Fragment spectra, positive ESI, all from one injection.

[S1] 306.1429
70.065: I = 19.2 [C4H8N+],
72.081: I = 18.4 [C4H10N+],
86.096: I = 23.3 [C5H12N+],
130.050: I = 15.7 [C5H8NO3+ loss of C10H12N2O],
130.065: I = 31.2 [C9H8N+ loss of C6H12N2O4],
132.081: I = 28.1 [C9H10N+ loss of C6H10N2O4],
159.092: I = 100.0 [C10H11N2+ loss of C5H9NO4],
160.095: I = 12.9,
170.060: I = 17.6 [C11H8NO+ loss of C4H12N2O3],
289.117: I = 40.9 [C15H17N2O4+ loss of NH3]
Likely formula C15H19N3O4 ([M+H]+, ion C15H20N3O4+). Estimated probability 0.75. Eluted at 0.8 min.

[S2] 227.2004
57.070: I = 70.1 [C4H9+ loss of C10H18O2],
69.070: I = 100.0 [C5H9+ loss of C9H18O2],
81.070: I = 50.8 [C6H9+ loss of C8H18O2],
83.086: I = 78.3 [C6H11+ loss of C8H16O2],
95.085: I = 66.0 [C7H11+ loss of C7H16O2],
97.101: I = 60.2 [C7H13+ loss of C7H14O2],
109.101: I = 57.0 [C8H13+ loss of C6H14O2],
121.101: I = 50.5 [C9H13+ loss of C5H14O2],
135.117: I = 72.8,
191.180: I = 75.7 [C14H23+ loss of 2 H2O]
Lipid FA 14:1 (C14H26O2, [M+H]+), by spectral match. The chain is known only by its carbons and double bonds. Eluted at 5.5 min.

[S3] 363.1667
70.065: I = 70.3 [C4H8N+],
72.081: I = 82.0 [C4H10N+],
86.096: I = 100.0 [C5H12N+],
104.053: I = 46.9,
129.066: I = 35.2 [C5H9N2O2+],
132.081: I = 48.4 [C9H10N+],
159.094: I = 50.7,
187.090: I = 44.5,
260.139: I = 35.1 [C14H18N3O2+ loss of C3H5NO3],
309.180: I = 69.7
Likely formula C17H22N4O5 ([M+H]+, ion C17H23N4O5+). Estimated probability 0.93. Eluted at 1.6 min.

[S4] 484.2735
70.065: I = 13.7 [C4H8N+],
86.097: I = 24.4 [C5H12N+],
126.022: I = 100.0 [C2H8NO3S+],
159.117: I = 11.3 [C12H15+],
180.105: I = 9.2 [C7H18NO2S+],
281.225: I = 10.2 [C21H29+],
305.225: I = 9.2 [C23H29+ loss of C2H13NO6S],
323.236: I = 22.5 [C23H31O+ loss of C2H11NO5S],
341.248: I = 9.4 [C23H33O2+ loss of C2H9NO4S],
466.262: I = 17.3 [C25H40NO5S+ loss of H2O]
Likely formula C25H41NO6S ([M+H]+, ion C25H42NO6S+). Estimated probability 0.80. Eluted at 2.9 min.

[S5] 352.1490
70.065: I = 10.7 [C4H8N+],
72.081: I = 13.5 [C4H10N+],
86.097: I = 23.5 [C5H12N+],
110.071: I = 10.6 [C5H8N3+],
120.081: I = 100.0 [C8H10N+],
136.076: I = 19.5 [C8H10NO+],
148.061: I = 21.6 [C5H10NO4+],
177.102: I = 48.8 [C10H13N2O+ loss of C6H9NO5],
207.113: I = 19.0 [C11H15N2O2+ loss of C5H7NO4],
249.159: I = 10.9 [C14H21N2O2+ loss of C2HNO4]
Likely formula C16H21N3O6 ([M+H]+, ion C16H22N3O6+). Estimated probability 0.98. Eluted at 1.0 min.
Possible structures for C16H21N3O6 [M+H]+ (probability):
- 6% Gly-Phe-Glu, NCC(=O)NC(Cc1ccccc1)C(=O)NC(CCC(=O)O)C(=O)O
- 5% Phe-Gly-Glu, NC(Cc1ccccc1)C(=O)NCC(=O)NC(CCC(=O)O)C(=O)O
- 89% other

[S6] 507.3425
81.070: I = 24.8 [C6H9+],
95.085: I = 25.8 [C7H11+],
104.107: I = 64.8,
107.085: I = 23.7 [C8H11+],
121.101: I = 22.6 [C9H13+],
133.061: I = 100.0 [C4H9N2O3+],
184.073: I = 62.9,
321.257: I = 22.8,
339.268: I = 27.3 [C24H35O+ loss of C4H12N2O5],
471.322: I = 39.0 [C28H43N2O4+ loss of 2 H2O]
Level 3: C28H46N2O6 | [M+H]+ | Asn-HDCA or isomer | CC(CCC(=O)NC(CC(N)=O)C(=O)O)C1CCC2C3CC(O)C4CC(O)CCC4(C)C3CCC12C Could also be Asn-UDCA (CC(CCC(=O)NC(CC(N)=O)C(=O)O)C1CCC2C3C(O)CC4CC(O)CCC4(C)C3CCC12C). Eluted at 4.2 min.

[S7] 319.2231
81.070: I = 91.5 [C6H9+],
93.070: I = 64.1 [C7H9+],
95.085: I = 88.8 [C7H11+],
107.086: I = 64.6 [C8H11+],
109.101: I = 64.1 [C8H13+],
121.103: I = 62.4,
137.060: I = 100.0,
255.211: I = 61.9,
273.225: I = 68.4,
301.215: I = 91.6 [C18H30NaO2+ loss of H2O]
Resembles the [M+Na]+ spectrum of FA 18:3 (m/z 301.2138); the precursor differs by +H2O. 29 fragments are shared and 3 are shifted. That gives C18H32NaO3+. Treat the relationship as a lead only. Eluted at 4.7 min.

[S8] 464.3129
81.070: I = 5.7 [C6H9+],
95.085: I = 6.7 [C7H11+],
109.101: I = 4.9 [C8H13+],
149.096: I = 100.0 [C10H13O+],
150.100: I = 13.5,
218.154: I = 10.3 [C14H20NO+],
292.299: I = 17.5 [C20H38N+ loss of C5H9KO4],
310.310: I = 12.0 [C20H40NO+ loss of C5H7KO3],
446.303: I = 4.9 [C25H45KNO3+ loss of H2O],
464.317: I = 6.6 [C25H47KNO4+ precursor]
Ion formula C25H47KNO4+; adduct and structure open. Likely class: Fatty Acyls. This ion alone may not settle the call. Estimated probability 0.96. Eluted at 5.3 min.

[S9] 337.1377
72.081: I = 38.6 [C4H10N+],
86.097: I = 22.1 [C5H12N+],
120.081: I = 100.0 [C8H10N+],
129.102: I = 59.5 [C6H13N2O+],
136.076: I = 21.1 [C8H10NO+],
166.086: I = 18.7 [C9H12NO2+ loss of C5H10NNaO4],
182.081: I = 23.6 [C9H12NO3+ loss of C5H10NNaO3],
188.073: I = 37.7,
191.118: I = 42.0 [C11H15N2O+ loss of C3H7NaO5],
229.097: I = 31.7 [C13H13N2O2+ loss of CH9NaO4]
Ion formula C14H22N2NaO6+; adduct and structure open. This ion alone may not settle the call. Estimated probability 0.94. Eluted at 1.1 min.

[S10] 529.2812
81.070: I = 10.9 [C6H9+],
95.085: I = 11.6 [C7H11+],
107.085: I = 10.4 [C8H11+],
109.101: I = 10.9 [C8H13+],
324.216: I = 17.1,
342.228: I = 15.6,
395.294: I = 37.5,
396.298: I = 12.9,
413.305: I = 100.0 [C24H45O3S+ loss of C3O5],
414.308: I = 35.2
Ion formula C27H45O8S+; adduct and structure open. Estimated probability 0.96. Eluted at 4.5 min.

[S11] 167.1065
79.054: I = 31.9 [C6H7+ loss of C4H8O2],
83.049: I = 20.9 [C5H7O+ loss of C5H8O],
93.070: I = 44.2 [C7H9+ loss of C3H6O2],
107.086: I = 45.1 [C8H11+ loss of C2H4O2],
120.081: I = 37.6,
121.101: I = 100.0 [C9H13+ loss of CH2O2],
123.081: I = 18.6 [C8H11O+ loss of C2H4O],
131.086: I = 24.7 [C10H11+ loss of 2 H2O],
149.096: I = 31.6 [C10H13O+ loss of H2O],
167.107: I = 24.1 [C10H15O2+ precursor]
Level 4: C10H15O2+. Eluted at 3.1 min.

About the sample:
Organism: Mus musculus
Mass spectrometer: Q-Exactive
Preparation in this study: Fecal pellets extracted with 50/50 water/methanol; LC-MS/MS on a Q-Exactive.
Sample metadata: time: collection 13; medium: high-fat diet; dose: 8 weeks; latitude and longitude as deposited: 32.84 N, 117.26 W; cage: 3; extract: 50/50 water/methanol; material: feces; setting: On counter; treatment: room air control; genotype: LDLR knockout
Title: Mouse Fecal Metabolites
